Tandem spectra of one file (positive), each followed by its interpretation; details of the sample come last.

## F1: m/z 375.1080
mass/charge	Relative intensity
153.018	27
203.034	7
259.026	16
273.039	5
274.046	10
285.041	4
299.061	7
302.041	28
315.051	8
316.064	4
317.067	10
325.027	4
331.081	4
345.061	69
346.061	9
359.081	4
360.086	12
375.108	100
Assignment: C19H19O8+; most likely C19H18O8 as [M+H]+. No structure assigned. Confidence 0.96. Retention time: 229 s.
Chance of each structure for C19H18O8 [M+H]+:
- 5,7-Dihydroxy-2',3',4',5'-tetramethoxyflavone, COc1cc(-c2cc(=O)c3c(O)cc(O)cc3o2)c(OC)c(OC)c1OC, p=0.24
- COc1cc(OC)c(-c2oc3cc(O)cc(O)c3c(=O)c2OC)cc1OC, p=0.07
- COc1cc(OC)c(OC)c(-c2c(OC)oc3cc(O)cc(O)c3c2=O)c1, p=0.05
- not listed, p=0.64

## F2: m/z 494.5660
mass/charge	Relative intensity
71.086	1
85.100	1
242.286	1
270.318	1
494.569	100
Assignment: Ion formula C34H72N+; adduct and structure open. Confidence 1.00. Retention time: 314 s.

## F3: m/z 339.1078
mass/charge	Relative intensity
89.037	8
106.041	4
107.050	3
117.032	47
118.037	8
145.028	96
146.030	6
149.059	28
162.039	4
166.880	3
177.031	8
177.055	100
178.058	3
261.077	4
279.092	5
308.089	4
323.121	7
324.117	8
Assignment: Ion formula C16H19O8+; adduct and structure open. Confidence 0.99. Retention time: 150 s.

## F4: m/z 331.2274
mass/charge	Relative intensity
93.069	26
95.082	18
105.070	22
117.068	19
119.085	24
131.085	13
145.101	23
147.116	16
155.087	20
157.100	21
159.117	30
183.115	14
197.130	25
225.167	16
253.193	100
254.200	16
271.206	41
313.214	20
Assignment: Ion formula C21H31O3+; adduct and structure open. Confidence 1.00. Retention time: 202 s.

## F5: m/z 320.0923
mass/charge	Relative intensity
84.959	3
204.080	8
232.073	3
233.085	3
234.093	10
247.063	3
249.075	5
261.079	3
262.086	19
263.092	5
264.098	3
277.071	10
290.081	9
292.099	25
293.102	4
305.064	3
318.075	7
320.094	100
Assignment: C19H14NO4+; most likely C19H14NO4 as [M]+. No structure assigned. Confidence 0.97. Retention time: 149 s.
Chance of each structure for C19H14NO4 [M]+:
- Coptisine, c1c2c(cc3c1OCO3)-c1cc3ccc4c(c3c[n+]1CC2)OCO4, p=0.21
- C1=C2c3ccc4c(c3C=[N+]2CCc2cc3c(cc21)OCO3)OCO4, p=0.10
- Pseudocoptisine, c1c2c(cc3c1OCO3)-c1cc3cc4c(cc3c[n+]1CC2)OCO4, p=0.06
- c1c2c(cc3c1OCO3)-[n+]1cc3c4c(ccc3cc1CC2)OCO4, p=0.03
- not listed, p=0.60

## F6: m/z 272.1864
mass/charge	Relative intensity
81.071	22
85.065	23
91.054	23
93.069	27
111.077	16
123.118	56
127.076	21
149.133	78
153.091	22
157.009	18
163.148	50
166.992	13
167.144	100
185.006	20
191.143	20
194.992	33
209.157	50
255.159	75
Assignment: C14H26NO4+; most likely C14H22O4 as [M+NH4]+. No structure assigned. Confidence 0.94. Retention time: 185 s.

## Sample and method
Acquired on: Maxis II HD Bruker q-TOF
Study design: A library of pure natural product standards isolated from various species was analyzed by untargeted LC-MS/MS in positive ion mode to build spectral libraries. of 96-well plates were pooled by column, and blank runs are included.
Run type: standard
Data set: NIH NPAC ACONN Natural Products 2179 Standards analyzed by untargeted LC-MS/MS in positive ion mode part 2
